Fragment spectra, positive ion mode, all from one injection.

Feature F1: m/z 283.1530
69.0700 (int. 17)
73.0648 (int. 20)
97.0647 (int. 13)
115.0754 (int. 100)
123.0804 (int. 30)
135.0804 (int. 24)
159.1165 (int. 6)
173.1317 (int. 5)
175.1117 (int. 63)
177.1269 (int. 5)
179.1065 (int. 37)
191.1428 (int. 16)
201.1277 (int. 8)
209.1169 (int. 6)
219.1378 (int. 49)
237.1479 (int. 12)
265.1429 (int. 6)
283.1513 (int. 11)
Composition C15H23O5+; not identified further. Retention time: 3.6 min.
Peak assignments: 283.1513 precursor; 265.1429 C15H21O4+ (H2O lost); 237.1479 C14H21O3+ (CH2O2 lost); 219.1378 C14H19O2+ (CH2O2 + H2O lost); 209.1169 C12H17O3+ (C3H6O2 lost); 201.1277 C14H17O+ (CH6O4 lost); 191.1428 C13H19O+ (C2H4O4 lost); 179.1065 C11H15O2+ (C4H8O3 lost); 177.1269 C12H17O+ (C3H6O4 lost); 175.1117 C12H15O+ (C3H8O4 lost); 173.1317 C13H17+ (C2H6O5 lost); 159.1165 C12H15+ (C3H8O5 lost); 135.0804 C9H11O+ (C6H12O4 lost); 123.0804 C8H11O+ (C7H12O4 lost); 115.0754 C6H11O2+ (C9H12O3 lost); 97.0647 C6H9O+ (C9H14O4 lost); 73.0648 C4H9O+; 69.0700 C5H9+

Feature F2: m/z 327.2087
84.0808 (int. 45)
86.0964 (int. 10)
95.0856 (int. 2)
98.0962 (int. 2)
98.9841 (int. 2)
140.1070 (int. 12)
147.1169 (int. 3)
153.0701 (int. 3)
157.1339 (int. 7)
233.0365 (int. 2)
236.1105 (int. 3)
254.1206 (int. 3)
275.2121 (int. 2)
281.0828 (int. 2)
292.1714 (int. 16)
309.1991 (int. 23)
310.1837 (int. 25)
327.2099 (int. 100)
Composition C17H31N2O2S+; not identified further. Retention time: 3.7 min.
Peak assignments: 327.2099 precursor; 310.1837 C17H28NO2S+ (NH3 lost); 309.1991 C17H29N2OS+ (H2O lost); 275.2121 C17H27N2O+ (H4OS lost); 254.1206 C13H20NO2S+ (C4H11N lost); 157.1339 C8H17N2O+ (C9H14OS lost); 147.1169 C11H15+ (C6H16N2O2S lost); 140.1070 C8H14NO+ (C9H17NOS lost); 98.0962 C6H12N+; 95.0856 C7H11+; 86.0964 C5H12N+; 84.0808 C5H10N+

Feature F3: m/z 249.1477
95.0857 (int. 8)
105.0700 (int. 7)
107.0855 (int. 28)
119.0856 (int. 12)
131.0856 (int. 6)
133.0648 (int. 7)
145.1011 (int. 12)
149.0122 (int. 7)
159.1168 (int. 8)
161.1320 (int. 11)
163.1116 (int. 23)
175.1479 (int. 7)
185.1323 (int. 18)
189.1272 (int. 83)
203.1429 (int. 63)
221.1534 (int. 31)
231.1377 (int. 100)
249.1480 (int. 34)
Composition C15H21O3+; not identified further. Retention time: 3.6 min.
Peak assignments: 249.1480 precursor; 231.1377 C15H19O2+ (H2O lost); 221.1534 C14H21O2+ (CO lost); 203.1429 C14H19O+ (CH2O2 lost); 189.1272 C13H17O+ (C2H4O2 lost); 185.1323 C14H17+ (CH2O2 + H2O lost); 175.1479 C13H19+ (C2H2O3 lost); 163.1116 C11H15O+ (C4H6O2 lost); 161.1320 C12H17+ (C3H4O3 lost); 159.1168 C12H15+ (C3H6O3 lost); 145.1011 C11H13+ (C4H8O3 lost); 133.0648 C9H9O+ (C6H12O2 lost); 131.0856 C10H11+ (C5H10O3 lost); 119.0856 C9H11+ (C6H10O3 lost); 107.0855 C8H11+ (C7H10O3 lost); 105.0700 C8H9+ (C7H12O3 lost); 95.0857 C7H11+ (C8H10O3 lost)

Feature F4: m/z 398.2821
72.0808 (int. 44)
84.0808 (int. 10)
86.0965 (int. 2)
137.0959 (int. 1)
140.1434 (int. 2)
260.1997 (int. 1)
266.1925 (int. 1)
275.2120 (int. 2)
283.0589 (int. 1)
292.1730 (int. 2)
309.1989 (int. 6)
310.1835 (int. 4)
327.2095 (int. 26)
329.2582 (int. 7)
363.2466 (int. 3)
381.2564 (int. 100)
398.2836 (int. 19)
Ion formula probably C21H40N3O2S+. Retention time: 3.7 min.
Peak assignments: 398.2836 precursor; 381.2564 C21H37N2O2S+ (NH3 lost); 329.2582 C21H33N2O+ (H7NOS lost); 327.2095 C17H31N2O2S+ (C4H9N lost); 310.1835 C17H28NO2S+ (C4H12N2 lost); 309.1989 C17H29N2OS+ (C4H11NO lost); 84.0808 C5H10N+; 72.0808 C4H10N+

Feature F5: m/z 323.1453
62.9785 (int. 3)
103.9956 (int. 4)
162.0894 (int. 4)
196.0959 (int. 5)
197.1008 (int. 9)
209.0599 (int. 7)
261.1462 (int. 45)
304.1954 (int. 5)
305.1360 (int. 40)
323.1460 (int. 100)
Ion C15H24NaO6+, likely [M+Na]+ of C15H24O6; structure open. Retention time: 3.6 min.
Peak assignments: 323.1460 precursor; 305.1360 C15H22NaO5+ (H2O lost); 261.1462 C14H22NaO3+ (CH2O3 lost)

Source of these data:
Species: Elephas maximus
Instrument: Q Exactive
Preparation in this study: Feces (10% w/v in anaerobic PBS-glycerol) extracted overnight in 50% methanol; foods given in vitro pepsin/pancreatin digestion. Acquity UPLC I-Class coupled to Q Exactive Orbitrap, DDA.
Extract: 50% methanol
Material: feces
Method: LC-MS/MS, Q Exactive, DDA
Study: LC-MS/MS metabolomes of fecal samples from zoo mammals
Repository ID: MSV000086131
